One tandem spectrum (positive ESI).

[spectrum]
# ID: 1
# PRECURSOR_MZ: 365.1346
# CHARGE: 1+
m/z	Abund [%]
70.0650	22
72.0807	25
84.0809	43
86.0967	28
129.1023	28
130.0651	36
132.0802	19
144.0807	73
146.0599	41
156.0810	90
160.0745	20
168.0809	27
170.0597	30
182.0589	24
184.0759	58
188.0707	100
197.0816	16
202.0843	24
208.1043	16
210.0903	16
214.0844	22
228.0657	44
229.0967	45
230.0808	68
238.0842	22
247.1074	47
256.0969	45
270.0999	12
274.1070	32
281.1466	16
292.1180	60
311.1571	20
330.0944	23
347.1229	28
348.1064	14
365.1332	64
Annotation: Ion C17H21N2O7+; neutral C17H20N2O7, RDBE 9; structure open. Retention time: 41 s.
Peaks: m/z 365.1332 C17H21N2O7+ (precursor); m/z 347.1229 C17H19N2O6+ (loss of H2O); m/z 292.1180 C15H18NO5+ (loss of C2H3NO2); m/z 274.1070 C15H16NO4+ (loss of C2H5NO3); m/z 270.0999 C15H14N2O3+•; m/z 256.0969 C15H14NO3+; m/z 247.1074 C13H15N2O3+; m/z 238.0842 C12H14O5+•; m/z 230.0808 C13H12NO3+; m/z 229.0967 C13H13N2O2+; m/z 228.0657 C13H10NO3+; m/z 214.0844 C10H14O5+•; m/z 210.0903 C14H12NO+; m/z 197.0816 C10H13O4+; m/z 188.0707 C11H10NO2+; m/z 184.0759 C12H10NO+; m/z 170.0597 C11H8NO+; m/z 168.0809 C12H10N+; m/z 156.0810 C11H10N+; m/z 146.0599 C9H8NO+; m/z 144.0807 C10H10N+; m/z 132.0802 C9H10N+; m/z 130.0651 C9H8N+; m/z 129.1023 C6H13N2O+; m/z 86.0967 C5H12N+; m/z 84.0809 C5H10N+; m/z 72.0807 C4H10N+; m/z 70.0650 C4H8N+

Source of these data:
Source given for the study: environmental samples
Instrument: Q Exactive
Preparation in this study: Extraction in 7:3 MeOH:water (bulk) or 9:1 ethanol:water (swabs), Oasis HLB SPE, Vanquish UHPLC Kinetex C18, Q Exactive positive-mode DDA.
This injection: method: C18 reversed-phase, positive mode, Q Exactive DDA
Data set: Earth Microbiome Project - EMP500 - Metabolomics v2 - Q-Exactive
